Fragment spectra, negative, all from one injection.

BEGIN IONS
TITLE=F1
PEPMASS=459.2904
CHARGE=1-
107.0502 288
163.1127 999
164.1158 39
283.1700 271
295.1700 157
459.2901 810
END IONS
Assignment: Ion C31H39O3-, likely [M-H]- of C31H40O3; structure open. Estimated probability 1.00. CE 27.5.
Annotated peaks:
  m/z 107.0502 C7H7O-
  m/z 163.1127 C11H15O-
  m/z 459.2901 C31H39O3- (precursor)
Structure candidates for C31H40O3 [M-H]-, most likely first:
  Cc1cc(Cc2cc(C)cc(C(C)(C)C)c2O)c(O)c(Cc2cc(C)cc(C(C)(C)C)c2O)c1, p=0.48
  CCCCc1cc(C)cc(Cc2cc(C)cc(Cc3cc(C)cc(CCCC)c3O)c2O)c1O, p=0.05
  something else, p=0.47

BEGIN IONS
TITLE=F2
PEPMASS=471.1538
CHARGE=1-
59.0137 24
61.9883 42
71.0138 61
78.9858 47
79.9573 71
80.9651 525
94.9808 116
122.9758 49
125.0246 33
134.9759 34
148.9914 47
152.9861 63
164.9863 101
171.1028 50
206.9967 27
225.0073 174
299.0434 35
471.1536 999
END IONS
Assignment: Ion C18H31O12S-, likely [M-H]- of C18H32O12S; structure open. Class: Glycerolipids. Estimated probability 0.99. CE 27.5.
Annotated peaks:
  m/z 59.0137 C2H3O2-
  m/z 71.0138 C3H3O2-
  m/z 78.9858 CH3O2S-
  m/z 80.9651 HO3S-
  m/z 94.9808 CH3O3S-
  m/z 122.9758 C2H3O4S-
  m/z 125.0246 C6H5O3-
  m/z 134.9759 C3H3O4S-
  m/z 148.9914 C4H5O4S-
  m/z 152.9861 C3H5O5S-
  m/z 164.9863 C4H5O5S-
  m/z 171.1028 C9H15O3-
  m/z 206.9967 C6H7O6S-
  m/z 225.0073 C6H9O7S-
  m/z 471.1536 C18H31O12S- (precursor)

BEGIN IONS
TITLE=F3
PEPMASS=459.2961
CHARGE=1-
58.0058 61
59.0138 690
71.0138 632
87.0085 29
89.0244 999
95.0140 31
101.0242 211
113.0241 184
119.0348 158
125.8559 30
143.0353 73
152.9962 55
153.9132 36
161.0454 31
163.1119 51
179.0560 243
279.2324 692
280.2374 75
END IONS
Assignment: Ion formula C24H43O8-; adduct and structure open. Estimated probability 0.98. CE 27.5.
Annotated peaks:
  m/z 59.0138 C2H3O2-
  m/z 71.0138 C3H3O2-
  m/z 89.0244 C3H5O3-
  m/z 101.0242 C4H5O3-
  m/z 113.0241 C5H5O3-
  m/z 119.0348 C4H7O4-
  m/z 143.0353 C6H7O4-
  m/z 179.0560 C6H11O6-

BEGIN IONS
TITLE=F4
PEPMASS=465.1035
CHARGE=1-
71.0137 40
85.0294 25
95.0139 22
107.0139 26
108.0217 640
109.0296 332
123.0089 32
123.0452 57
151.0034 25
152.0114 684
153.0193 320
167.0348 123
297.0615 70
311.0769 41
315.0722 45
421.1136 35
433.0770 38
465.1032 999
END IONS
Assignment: Ion C21H21O12-, likely [M-H]- of C21H22O12; structure open. Class: Tannins. Estimated probability 0.99. CE 27.5.
Annotated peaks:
  m/z 71.0137 C3H3O2-
  m/z 108.0217 C6H4O2-•
  m/z 109.0296 C6H5O2-
  m/z 123.0452 C7H7O2-
  m/z 152.0114 C7H4O4-•
  m/z 153.0193 C7H5O4-
  m/z 167.0348 C8H7O4-
  m/z 465.1032 C21H21O12- (precursor)
Structure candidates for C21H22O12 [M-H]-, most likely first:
  COc1cc(C(=O)OCC2OC(Oc3ccc(O)c(C(=O)O)c3)C(O)C(O)C2O)ccc1O, p=0.30
  COc1cc(C(=O)O)ccc1OC1OC(COC(=O)c2cc(O)ccc2O)C(O)C(O)C1O, p=0.05
  something else, p=0.65

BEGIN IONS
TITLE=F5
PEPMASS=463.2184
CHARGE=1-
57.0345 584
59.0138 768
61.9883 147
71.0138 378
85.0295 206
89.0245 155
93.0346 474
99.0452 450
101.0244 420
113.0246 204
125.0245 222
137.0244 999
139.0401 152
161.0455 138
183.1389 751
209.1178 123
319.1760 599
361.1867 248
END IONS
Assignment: Ion formula C21H35O11-; adduct and structure open. Estimated probability 0.91. CE 27.5.
Annotated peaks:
  m/z 57.0345 C3H5O-
  m/z 59.0138 C2H3O2-
  m/z 71.0138 C3H3O2-
  m/z 85.0295 C4H5O2-
  m/z 89.0245 C3H5O3-
  m/z 93.0346 C6H5O-
  m/z 99.0452 C5H7O2-
  m/z 101.0244 C4H5O3-
  m/z 113.0246 C5H5O3-
  m/z 125.0245 C6H5O3-
  m/z 137.0244 C7H5O3-
  m/z 139.0401 C7H7O3-
  m/z 161.0455 C6H9O5-
  m/z 183.1389 C11H19O2-

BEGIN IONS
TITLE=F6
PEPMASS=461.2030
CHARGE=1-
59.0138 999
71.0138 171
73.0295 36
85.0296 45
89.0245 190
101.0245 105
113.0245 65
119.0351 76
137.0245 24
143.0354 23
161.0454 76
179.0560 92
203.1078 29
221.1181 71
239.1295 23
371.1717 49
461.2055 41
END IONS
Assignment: Ion formula C21H33O11-; adduct and structure open. Estimated probability 0.99. CE 27.5.
Annotated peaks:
  m/z 59.0138 C2H3O2-
  m/z 71.0138 C3H3O2-
  m/z 85.0296 C4H5O2-
  m/z 89.0245 C3H5O3-
  m/z 101.0245 C4H5O3-
  m/z 113.0245 C5H5O3-
  m/z 119.0351 C4H7O4-
  m/z 161.0454 C6H9O5-
  m/z 179.0560 C6H11O6-
  m/z 221.1181 C13H17O3-
  m/z 371.1717 C18H27O8- (C3H6O3 lost)
  m/z 461.2055 C21H33O11- (precursor)

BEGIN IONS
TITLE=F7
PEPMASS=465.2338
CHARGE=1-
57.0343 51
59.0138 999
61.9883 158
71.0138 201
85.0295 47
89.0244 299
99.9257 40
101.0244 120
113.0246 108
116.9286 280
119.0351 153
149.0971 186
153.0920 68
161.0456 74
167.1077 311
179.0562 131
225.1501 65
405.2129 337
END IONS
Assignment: Ion formula C21H37O11-; adduct and structure open. Estimated probability 0.99. CE 27.5.
Annotated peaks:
  m/z 57.0343 C3H5O-
  m/z 59.0138 C2H3O2-
  m/z 71.0138 C3H3O2-
  m/z 85.0295 C4H5O2-
  m/z 89.0244 C3H5O3-
  m/z 101.0244 C4H5O3-
  m/z 113.0246 C5H5O3-
  m/z 119.0351 C4H7O4-
  m/z 149.0971 C10H13O-
  m/z 153.0920 C9H13O2-
  m/z 161.0456 C6H9O5-
  m/z 167.1077 C10H15O2-
  m/z 179.0562 C6H11O6-
  m/z 225.1501 C13H21O3-

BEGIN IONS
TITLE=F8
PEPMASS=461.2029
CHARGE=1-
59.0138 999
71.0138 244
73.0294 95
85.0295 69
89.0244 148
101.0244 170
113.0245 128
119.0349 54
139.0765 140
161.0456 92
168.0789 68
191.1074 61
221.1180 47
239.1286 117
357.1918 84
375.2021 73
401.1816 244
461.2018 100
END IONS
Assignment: Level 3: related to the [M+HCOO]- ion of Spionoside B, CC(C=CC1(O)C2(C)COC1(C)CC(=O)C2)OC1OC(CO)C(O)C(O)C1O, with +CH2 (+14.0157 Da). Ion C21H33O11-, neutral C20H32O9. Likely change: one more CH2 (methylated form or homolog). The formula is firmer than the structure. CE 27.5.
Annotated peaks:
  m/z 59.0138 C2H3O2-
  m/z 71.0138 C3H3O2-
  m/z 73.0294 C3H5O2-
  m/z 85.0295 C4H5O2-
  m/z 89.0244 C3H5O3-
  m/z 101.0244 C4H5O3-
  m/z 113.0245 C5H5O3-
  m/z 119.0349 C4H7O4-
  m/z 139.0765 C8H11O2-
  m/z 161.0456 C6H9O5-
  m/z 461.2018 C21H33O11- (precursor)

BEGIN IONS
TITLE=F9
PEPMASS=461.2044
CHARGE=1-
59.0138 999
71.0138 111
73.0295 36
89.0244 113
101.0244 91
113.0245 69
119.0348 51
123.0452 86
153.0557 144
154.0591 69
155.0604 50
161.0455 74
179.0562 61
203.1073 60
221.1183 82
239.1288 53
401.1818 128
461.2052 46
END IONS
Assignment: Ion formula C21H33O11-; adduct and structure open. Estimated probability 1.00. CE 27.5.
Annotated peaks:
  m/z 59.0138 C2H3O2-
  m/z 71.0138 C3H3O2-
  m/z 89.0244 C3H5O3-
  m/z 101.0244 C4H5O3-
  m/z 113.0245 C5H5O3-
  m/z 119.0348 C4H7O4-
  m/z 123.0452 C7H7O2-
  m/z 153.0557 C8H9O3-
  m/z 161.0455 C6H9O5-
  m/z 179.0562 C6H11O6-
  m/z 221.1183 C13H17O3-
  m/z 239.1288 C13H19O4-
  m/z 461.2052 C21H33O11- (precursor)

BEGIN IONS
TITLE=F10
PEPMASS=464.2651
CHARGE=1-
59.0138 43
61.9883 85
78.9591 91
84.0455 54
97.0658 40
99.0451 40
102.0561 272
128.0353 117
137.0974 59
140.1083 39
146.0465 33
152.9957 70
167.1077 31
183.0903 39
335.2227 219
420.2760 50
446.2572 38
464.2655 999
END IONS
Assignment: Ion formula C25H38NO7-; adduct and structure open. Estimated probability 0.95. CE 27.5.
Annotated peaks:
  m/z 59.0138 C2H3O2-
  m/z 84.0455 C4H6NO-
  m/z 97.0658 C6H9O-
  m/z 99.0451 C5H7O2-
  m/z 102.0561 C4H8NO2-
  m/z 128.0353 C5H6NO3-
  m/z 137.0974 C9H13O-
  m/z 140.1083 C8H14NO-
  m/z 146.0465 C5H8NO4-
  m/z 167.1077 C10H15O2-
  m/z 183.0903 C9H13NO3-•
  m/z 420.2760 C24H38NO5- (CO2 lost)
  m/z 446.2572 C25H36NO6- (H2O lost)
  m/z 464.2655 C25H38NO7- (precursor)

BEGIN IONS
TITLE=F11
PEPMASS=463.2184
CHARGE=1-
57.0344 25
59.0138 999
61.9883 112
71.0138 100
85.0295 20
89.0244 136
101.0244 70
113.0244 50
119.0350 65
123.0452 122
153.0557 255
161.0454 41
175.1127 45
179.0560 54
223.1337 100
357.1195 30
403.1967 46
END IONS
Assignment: Ion formula C21H35O11-; adduct and structure open. Estimated probability 0.99. CE 27.5.
Annotated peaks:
  m/z 59.0138 C2H3O2-
  m/z 71.0138 C3H3O2-
  m/z 89.0244 C3H5O3-
  m/z 101.0244 C4H5O3-
  m/z 113.0244 C5H5O3-
  m/z 119.0350 C4H7O4-
  m/z 123.0452 C7H7O2-
  m/z 153.0557 C8H9O3-
  m/z 161.0454 C6H9O5-
  m/z 175.1127 C12H15O-
  m/z 179.0560 C6H11O6-

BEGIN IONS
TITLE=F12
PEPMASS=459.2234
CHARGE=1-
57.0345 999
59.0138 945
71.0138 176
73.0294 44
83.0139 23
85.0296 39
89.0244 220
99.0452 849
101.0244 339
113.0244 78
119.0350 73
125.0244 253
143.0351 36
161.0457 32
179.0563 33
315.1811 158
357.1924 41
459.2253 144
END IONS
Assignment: Ion C22H35O10-, likely [M-H]- of C22H36O10; structure open. Estimated probability 1.00. CE 27.5.
Annotated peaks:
  m/z 57.0345 C3H5O-
  m/z 59.0138 C2H3O2-
  m/z 71.0138 C3H3O2-
  m/z 73.0294 C3H5O2-
  m/z 89.0244 C3H5O3-
  m/z 99.0452 C5H7O2-
  m/z 101.0244 C4H5O3-
  m/z 113.0244 C5H5O3-
  m/z 119.0350 C4H7O4-
  m/z 125.0244 C6H5O3-
  m/z 357.1924 C18H29O7-
  m/z 459.2253 C22H35O10- (precursor)
Structure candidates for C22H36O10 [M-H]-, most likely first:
  C=CC(C)(CCC=C(C)C)OC1OC(COC(=O)CC(C)(O)CC(=O)O)C(O)C(O)C1O, p=0.34
  CC1=CCC(C(C)(C)OC2OC(COC(=O)CC(C)(O)CC(=O)O)C(O)C(O)C2O)CC1 (in silico), p=0.07
  something else, p=0.59

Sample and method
Species named by the depositors: Canna indica
Instrument: Q Exactive
Project: Reference metabolome of Canna indica, several tissues, redundant spectra removed
